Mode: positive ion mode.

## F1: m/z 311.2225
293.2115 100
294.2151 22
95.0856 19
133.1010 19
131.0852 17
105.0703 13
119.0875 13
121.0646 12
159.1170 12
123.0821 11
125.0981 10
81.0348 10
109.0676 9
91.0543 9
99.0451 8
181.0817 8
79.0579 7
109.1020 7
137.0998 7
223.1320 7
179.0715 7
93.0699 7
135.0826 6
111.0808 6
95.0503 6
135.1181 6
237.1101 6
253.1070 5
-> Composition C18H31O4+; not identified further. Elutes at 6.6 min.
Peak assignments: 81.0348 C5H5O+ | 91.0543 C7H7+ | 93.0699 C7H9+ | 95.0503 C6H7O+ | 95.0856 C7H11+ | 99.0451 C5H7O2+ | 105.0703 C8H9+ | 109.1020 C8H13+ | 111.0808 C7H11O+ | 119.0875 C9H11+ | 121.0646 C8H9O+ | 123.0821 C8H11O+ | 125.0981 C8H13O+ | 131.0852 C10H11+ | 133.1010 C10H13+ | 135.0826 C9H11O+ | 135.1181 C10H15+ | 159.1170 C12H15+ | 223.1320 C13H19O3+ loss of C5H12O | 293.2115 C18H29O3+ loss of H2O

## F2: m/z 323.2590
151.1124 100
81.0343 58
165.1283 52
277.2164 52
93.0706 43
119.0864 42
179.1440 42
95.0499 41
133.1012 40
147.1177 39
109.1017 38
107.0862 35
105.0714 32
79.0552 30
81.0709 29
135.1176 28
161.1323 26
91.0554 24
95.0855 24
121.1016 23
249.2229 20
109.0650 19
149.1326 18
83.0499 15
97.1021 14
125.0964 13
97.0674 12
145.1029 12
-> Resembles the [M+H]+ spectrum of FA 18:3;O (m/z 295.2268); the precursor differs by +C2H4. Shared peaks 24, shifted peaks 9. Likely C20H34O3, observed as [M+H]+. Suggests C2H4 more (chain two carbons longer, or two methyls). The formula is firmer than the structure. Elutes at 8.4 min.
Peak assignments: 79.0552 C6H7+ | 81.0343 C5H5O+ | 81.0709 C6H9+ | 83.0499 C5H7O+ | 91.0554 C7H7+ | 93.0706 C7H9+ | 95.0499 C6H7O+ | 95.0855 C7H11+ | 97.1021 C7H13+ | 105.0714 C8H9+ | 107.0862 C8H11+ | 109.0650 C7H9O+ | 109.1017 C8H13+ | 119.0864 C9H11+ | 121.1016 C9H13+ | 125.0964 C8H13O+ | 133.1012 C10H13+ | 135.1176 C10H15+ | 145.1029 C11H13+ | 147.1177 C11H15+ | 149.1326 C11H17+ | 151.1124 C10H15O+ | 161.1323 C12H17+ | 165.1283 C11H17O+ | 179.1440 C12H19O+ | 249.2229 C17H29O+ loss of C3H6O2 | 277.2164 C18H29O2+ loss of C2H6O

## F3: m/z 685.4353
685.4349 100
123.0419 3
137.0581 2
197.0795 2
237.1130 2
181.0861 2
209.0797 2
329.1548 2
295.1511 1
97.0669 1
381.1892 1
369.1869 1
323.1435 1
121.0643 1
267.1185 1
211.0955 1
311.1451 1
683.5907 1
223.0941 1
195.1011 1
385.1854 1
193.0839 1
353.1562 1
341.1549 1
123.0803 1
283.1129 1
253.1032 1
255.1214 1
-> Unassigned. Elutes at 11.5 min.

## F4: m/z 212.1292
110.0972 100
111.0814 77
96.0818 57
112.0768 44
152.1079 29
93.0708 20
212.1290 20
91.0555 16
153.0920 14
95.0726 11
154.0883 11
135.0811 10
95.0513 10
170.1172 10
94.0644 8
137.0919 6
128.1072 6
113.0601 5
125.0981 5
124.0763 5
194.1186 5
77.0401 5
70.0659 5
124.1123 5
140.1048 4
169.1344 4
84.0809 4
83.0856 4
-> Composition C11H18NO3+; not identified further. Elutes at 13.1 min.
Peak assignments: 70.0659 C4H8N+ | 77.0401 C6H5+ | 91.0555 C7H7+ | 93.0708 C7H9+ | 94.0644 C6H8N+ | 95.0513 C6H7O+ | 96.0818 C6H10N+ | 110.0972 C7H12N+ | 111.0814 C7H11O+ | 112.0768 C6H10NO+ | 113.0601 C6H9O2+ loss of C5H9NO | 124.0763 C7H10NO+ loss of C4H8O2 | 124.1123 C8H14N+ loss of C3H4O3 | 125.0981 C8H13O+ loss of C3H5NO2 | 128.1072 C7H14NO+ loss of C4H4O2 | 135.0811 C9H11O+ loss of C2H7NO2 | 152.1079 C9H14NO+ loss of C2H4O2 | 153.0920 C9H13O2+ loss of C2H5NO | 154.0883 C8H12NO2+ loss of C3H6O | 170.1172 C9H16NO2+ loss of C2H2O | 194.1186 C11H16NO2+ loss of H2O | 212.1290 precursor

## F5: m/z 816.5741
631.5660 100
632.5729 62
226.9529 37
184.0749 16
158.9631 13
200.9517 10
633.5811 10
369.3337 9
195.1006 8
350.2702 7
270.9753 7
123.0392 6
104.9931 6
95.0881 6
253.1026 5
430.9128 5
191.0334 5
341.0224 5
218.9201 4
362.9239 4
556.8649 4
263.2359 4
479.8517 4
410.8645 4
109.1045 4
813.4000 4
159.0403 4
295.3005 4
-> [M+H]+ of PS 38:2, C44H82NO10P (rule-based lipid annotation). Sum composition; the individual chains are not resolved. Elutes at 13.2 min.
Peak assignments: 195.1006 C11H15O3+ | 350.2702 C21H36NO3+ | 632.5729 C37H79NO4P+

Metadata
Species named by the depositors: Homo sapiens
Mass spectrometer: maXis
Method: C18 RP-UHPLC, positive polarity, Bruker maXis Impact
Extract: ethanol
Material: eggplant
Study: CIAO C18-LC-MS/MS Positive Polarity
MassIVE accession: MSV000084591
